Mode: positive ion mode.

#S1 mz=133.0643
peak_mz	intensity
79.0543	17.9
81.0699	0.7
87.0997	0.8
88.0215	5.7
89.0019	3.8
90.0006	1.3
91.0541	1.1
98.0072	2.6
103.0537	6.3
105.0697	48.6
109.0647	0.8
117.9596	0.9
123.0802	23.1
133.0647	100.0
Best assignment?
Assigned ions: 105.0697 C8H9+, 103.0537 C8H7+, 79.0543 C6H7+. Composition C9H9O+; not identified further. Estimated probability 1.00. Retention time: 5.2 min.

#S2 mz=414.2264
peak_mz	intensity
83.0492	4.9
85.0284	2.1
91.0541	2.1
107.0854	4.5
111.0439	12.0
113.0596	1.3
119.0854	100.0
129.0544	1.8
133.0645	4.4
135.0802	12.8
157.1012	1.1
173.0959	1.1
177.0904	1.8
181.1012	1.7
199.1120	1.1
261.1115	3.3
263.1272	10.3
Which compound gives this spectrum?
Fragments: 263.1272 C15H19O4+, 135.0802 C9H11O+, 119.0854 C9H11+, 111.0439 C6H7O2+. Composition C24H32NO5+; not identified further. Estimated probability 0.96. Retention time: 5.2 min.

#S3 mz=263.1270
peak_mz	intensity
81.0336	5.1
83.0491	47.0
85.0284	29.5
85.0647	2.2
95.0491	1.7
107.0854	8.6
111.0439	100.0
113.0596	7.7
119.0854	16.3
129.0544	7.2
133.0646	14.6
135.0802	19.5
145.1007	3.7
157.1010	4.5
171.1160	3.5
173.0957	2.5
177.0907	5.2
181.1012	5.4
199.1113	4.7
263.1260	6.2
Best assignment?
Assigned ions: 135.0802 C9H11O+, 111.0439 C6H7O2+, 85.0284 C4H5O2+, 83.0491 C5H7O+. Composition C15H19O4+; not identified further. Estimated probability 0.99. Retention time: 5.3 min.

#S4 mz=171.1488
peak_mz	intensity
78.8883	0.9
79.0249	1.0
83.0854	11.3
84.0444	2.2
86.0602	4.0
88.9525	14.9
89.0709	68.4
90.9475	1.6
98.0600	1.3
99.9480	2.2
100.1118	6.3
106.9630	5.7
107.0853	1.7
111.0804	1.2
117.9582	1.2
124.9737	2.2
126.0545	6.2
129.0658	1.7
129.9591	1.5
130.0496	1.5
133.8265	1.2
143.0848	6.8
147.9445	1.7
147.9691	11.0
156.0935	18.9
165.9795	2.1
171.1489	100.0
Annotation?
Fragment formulas: 100.1118 C6H14N+, 89.0709 C3H9N2O+, 86.0602 C4H8NO+, 83.0854 C6H11+. Likely formula C9H18N2O ([M+H]+, ion C9H19N2O+). Estimated probability 0.96. Retention time: 5.4 min.
Candidates for C9H18N2O [M+H]+, with the chance of each: 2-amino-N-cyclohexylpropanamide, CC(N)C(=O)NC1CCCCC1: 10%; not listed: 90%

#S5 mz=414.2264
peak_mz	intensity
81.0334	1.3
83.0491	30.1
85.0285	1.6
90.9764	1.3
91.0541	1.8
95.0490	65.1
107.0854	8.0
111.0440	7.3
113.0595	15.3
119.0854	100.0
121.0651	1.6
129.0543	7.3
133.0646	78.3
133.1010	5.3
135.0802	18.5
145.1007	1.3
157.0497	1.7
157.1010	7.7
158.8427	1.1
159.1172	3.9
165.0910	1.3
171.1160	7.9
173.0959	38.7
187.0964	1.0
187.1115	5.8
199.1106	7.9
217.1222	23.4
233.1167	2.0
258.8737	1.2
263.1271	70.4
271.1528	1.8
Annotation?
Main product ions: 263.1271 C15H19O4+, 133.0646 C9H9O+, 119.0854 C9H11+, 95.0490 C6H7O+. Likely formula C24H28O5 ([M+NH4]+, ion C24H32NO5+). Estimated probability 0.97. Retention time: 5.5 min.

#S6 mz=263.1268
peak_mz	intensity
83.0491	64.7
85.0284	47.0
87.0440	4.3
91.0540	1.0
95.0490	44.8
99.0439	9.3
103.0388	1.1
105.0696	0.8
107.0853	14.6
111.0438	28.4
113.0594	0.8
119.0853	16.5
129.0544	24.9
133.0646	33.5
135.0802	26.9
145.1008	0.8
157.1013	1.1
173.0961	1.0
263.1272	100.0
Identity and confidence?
Peaks explained: 95.0490 C6H7O+, 85.0284 C4H5O2+, 83.0491 C5H7O+. Composition C15H19O4+; not identified further. Estimated probability 1.00. Retention time: 5.6 min.

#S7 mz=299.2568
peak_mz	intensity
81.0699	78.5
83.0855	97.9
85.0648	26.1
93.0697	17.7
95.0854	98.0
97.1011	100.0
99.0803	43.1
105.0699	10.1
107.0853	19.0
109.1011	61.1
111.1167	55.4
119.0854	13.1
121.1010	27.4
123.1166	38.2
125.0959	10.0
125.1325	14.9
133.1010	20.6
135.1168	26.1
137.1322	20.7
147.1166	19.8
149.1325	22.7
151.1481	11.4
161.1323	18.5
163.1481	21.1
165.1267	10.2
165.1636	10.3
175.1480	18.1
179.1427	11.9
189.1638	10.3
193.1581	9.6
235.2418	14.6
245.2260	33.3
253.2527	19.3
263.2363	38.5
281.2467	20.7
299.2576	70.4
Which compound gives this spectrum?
Fragments: 97.1011 C7H13+, 95.0854 C7H11+. Composition C18H35O3+; not identified further. Estimated probability 1.00. Retention time: 5.7 min.

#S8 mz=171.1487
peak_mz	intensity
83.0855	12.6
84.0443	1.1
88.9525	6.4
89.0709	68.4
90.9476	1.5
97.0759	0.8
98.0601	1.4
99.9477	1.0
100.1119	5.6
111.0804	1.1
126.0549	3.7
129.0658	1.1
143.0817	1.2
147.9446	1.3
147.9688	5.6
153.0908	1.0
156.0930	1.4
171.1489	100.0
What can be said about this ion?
Fragments: 100.1119 C6H14N+, 89.0709 C3H9N2O+, 83.0855 C6H11+. Likely formula C9H18N2O ([M+H]+, ion C9H19N2O+). Estimated probability 0.95. Retention time: 5.9 min.
Candidates for C9H18N2O [M+H]+, with the chance of each: 2-amino-N-cyclohexylpropanamide, CC(N)C(=O)NC1CCCCC1: 10%; not listed: 90%

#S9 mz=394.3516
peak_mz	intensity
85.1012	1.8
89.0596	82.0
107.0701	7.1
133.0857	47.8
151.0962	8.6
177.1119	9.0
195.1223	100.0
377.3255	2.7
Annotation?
Main product ions: 195.1223 C8H19O5+, 151.0962 C6H15O4+, 107.0701 C4H11O3+. Likely formula C21H44O5 ([M+NH4]+, ion C21H48NO5+). Class: Organooxygen compounds. Estimated probability 0.98. Retention time: 6.1 min.
Candidates for C21H44O5 [M+NH4]+, with the chance of each: 2-[2-[2-(2-tridecoxyethoxy)ethoxy]ethoxy]ethanol, CCCCCCCCCCCCCOCCOCCOCCOCCO: 13%; 2-[2-[2-(2-tridecan-7-yloxyethoxy)ethoxy]ethoxy]ethanol, CCCCCCC(CCCCCC)OCCOCCOCCOCCO: 6%; CCCCCCCCCCCC(C)OCCOCCOCCOCCO (in silico): 4%; not listed: 77%

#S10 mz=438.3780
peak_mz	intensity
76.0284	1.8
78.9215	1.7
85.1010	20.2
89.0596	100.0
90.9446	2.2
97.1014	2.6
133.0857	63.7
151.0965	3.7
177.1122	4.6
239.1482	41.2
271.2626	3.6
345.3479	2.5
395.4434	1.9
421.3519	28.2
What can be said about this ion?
Fragment formulas: 421.3519 C23H49O6+, 239.1482 C10H23O6+, 85.1010 C6H13+. Likely formula C23H48O6 ([M+NH4]+, ion C23H52NO6+). Estimated probability 0.98. Retention time: 6.1 min.
Candidates for C23H48O6 [M+NH4]+, with the chance of each: 2-[2-[2-[2-(2-tridecoxyethoxy)ethoxy]ethoxy]ethoxy]ethanol, CCCCCCCCCCCCCOCCOCCOCCOCCOCCO: 30%; not listed: 70%

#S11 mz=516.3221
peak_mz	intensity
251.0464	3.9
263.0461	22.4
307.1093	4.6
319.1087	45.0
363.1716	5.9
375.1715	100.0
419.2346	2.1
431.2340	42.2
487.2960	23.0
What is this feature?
Composition C30H47NO4P+; not identified further. This ion alone may not settle the call. Estimated probability 0.94. Retention time: 6.3 min.

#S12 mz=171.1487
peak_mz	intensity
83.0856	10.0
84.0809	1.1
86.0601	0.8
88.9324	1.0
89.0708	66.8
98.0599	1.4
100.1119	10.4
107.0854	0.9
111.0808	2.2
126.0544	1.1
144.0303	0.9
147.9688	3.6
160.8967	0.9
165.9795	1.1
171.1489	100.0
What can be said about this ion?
Main product ions: 100.1119 C6H14N+, 89.0708 C3H9N2O+, 83.0856 C6H11+. Likely formula C9H18N2O ([M+H]+, ion C9H19N2O+). Estimated probability 0.97. Retention time: 6.5 min.
Candidates for C9H18N2O [M+H]+, with the chance of each: 1-Cyclohexyl-3-ethylurea, CCNC(=O)NC1CCCCC1: 24%; 2-amino-N-cyclohexylpropanamide, CC(N)C(=O)NC1CCCCC1: 7%; not listed: 69%

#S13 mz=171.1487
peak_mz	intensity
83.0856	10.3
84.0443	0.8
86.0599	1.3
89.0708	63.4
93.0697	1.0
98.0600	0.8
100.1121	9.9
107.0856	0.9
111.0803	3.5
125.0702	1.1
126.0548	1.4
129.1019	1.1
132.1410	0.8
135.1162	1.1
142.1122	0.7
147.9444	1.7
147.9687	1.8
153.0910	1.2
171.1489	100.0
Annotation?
Likely formula C9H18N2O ([M+H]+, ion C9H19N2O+). Estimated probability 0.96. Retention time: 6.7 min.
Candidates for C9H18N2O [M+H]+, with the chance of each: 1-Cyclohexyl-3-ethylurea, CCNC(=O)NC1CCCCC1: 23%; 2-amino-N-cyclohexylpropanamide, CC(N)C(=O)NC1CCCCC1: 7%; not listed: 70%

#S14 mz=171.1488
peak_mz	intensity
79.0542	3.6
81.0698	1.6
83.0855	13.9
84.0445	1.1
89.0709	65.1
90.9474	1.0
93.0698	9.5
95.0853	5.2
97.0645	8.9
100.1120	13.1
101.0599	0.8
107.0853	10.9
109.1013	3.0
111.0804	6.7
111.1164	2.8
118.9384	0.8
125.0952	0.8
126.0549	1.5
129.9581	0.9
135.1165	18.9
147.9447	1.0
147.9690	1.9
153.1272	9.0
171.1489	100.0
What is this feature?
Main product ions: 89.0709 C3H9N2O+, 83.0855 C6H11+. Likely formula C9H18N2O ([M+H]+, ion C9H19N2O+). Estimated probability 0.99. Retention time: 6.9 min.
Candidates for C9H18N2O [M+H]+, with the chance of each: 2-amino-N-cyclohexylpropanamide, CC(N)C(=O)NC1CCCCC1: 17%; 1-Cyclohexyl-3-ethylurea, CCNC(=O)NC1CCCCC1: 11%; 2-(methylamino)-N-(1-methylcyclopentyl)acetamide, CNCC(=O)NC1(C)CCCC1: 8%; 2-amino-N-(1-methylcyclopentyl)propanamide, CC(N)C(=O)NC1(C)CCCC1: 3%; not listed: 61%

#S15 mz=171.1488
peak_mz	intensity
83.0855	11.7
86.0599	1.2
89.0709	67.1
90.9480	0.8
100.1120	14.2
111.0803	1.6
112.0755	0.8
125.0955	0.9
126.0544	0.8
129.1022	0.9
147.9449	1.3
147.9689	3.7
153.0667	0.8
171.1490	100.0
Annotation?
Fragment formulas: 100.1120 C6H14N+, 89.0709 C3H9N2O+, 83.0855 C6H11+. Likely formula C9H18N2O ([M+H]+, ion C9H19N2O+). Estimated probability 0.98. Retention time: 7.0 min.
Candidates for C9H18N2O [M+H]+, with the chance of each: 1-Cyclohexyl-3-ethylurea, CCNC(=O)NC1CCCCC1: 24%; 2-amino-N-cyclohexylpropanamide, CC(N)C(=O)NC1CCCCC1: 7%; not listed: 69%

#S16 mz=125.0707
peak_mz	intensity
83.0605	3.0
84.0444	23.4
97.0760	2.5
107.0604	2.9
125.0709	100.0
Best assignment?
Main product ions: 107.0604 C6H7N2+, 97.0760 C5H9N2+, 84.0444 C4H6NO+, 83.0605 C4H7N2+. Composition C6H9N2O+; not identified further. Estimated probability 1.00. Retention time: 7.0 min.

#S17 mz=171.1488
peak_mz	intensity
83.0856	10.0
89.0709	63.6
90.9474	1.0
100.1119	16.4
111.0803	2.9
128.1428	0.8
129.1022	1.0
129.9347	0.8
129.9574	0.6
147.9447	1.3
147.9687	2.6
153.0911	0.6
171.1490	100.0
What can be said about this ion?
Peaks explained: 111.0803 C7H11O+, 100.1119 C6H14N+, 89.0709 C3H9N2O+, 83.0856 C6H11+. Likely formula C9H18N2O ([M+H]+, ion C9H19N2O+). Estimated probability 0.98. Retention time: 7.1 min.
Candidates for C9H18N2O [M+H]+, with the chance of each: 1-Cyclohexyl-3-ethylurea, CCNC(=O)NC1CCCCC1: 24%; 2-amino-N-cyclohexylpropanamide, CC(N)C(=O)NC1CCCCC1: 7%; not listed: 69%

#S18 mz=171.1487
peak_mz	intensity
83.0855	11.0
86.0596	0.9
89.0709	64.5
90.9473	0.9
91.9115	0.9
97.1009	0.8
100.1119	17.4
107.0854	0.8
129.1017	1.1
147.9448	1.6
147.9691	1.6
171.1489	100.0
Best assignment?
Fragment formulas: 100.1119 C6H14N+, 89.0709 C3H9N2O+. Likely formula C9H18N2O ([M+H]+, ion C9H19N2O+). Estimated probability 0.98. Retention time: 7.2 min.
Candidates for C9H18N2O [M+H]+, with the chance of each: 1-Cyclohexyl-3-ethylurea, CCNC(=O)NC1CCCCC1: 24%; 2-amino-N-cyclohexylpropanamide, CC(N)C(=O)NC1CCCCC1: 7%; not listed: 69%

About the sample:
Organism: Homo sapiens
Acquired on: Q Exactive
Sample: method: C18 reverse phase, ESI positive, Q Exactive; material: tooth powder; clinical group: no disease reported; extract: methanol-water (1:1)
Data set: phase2 1000 teeth
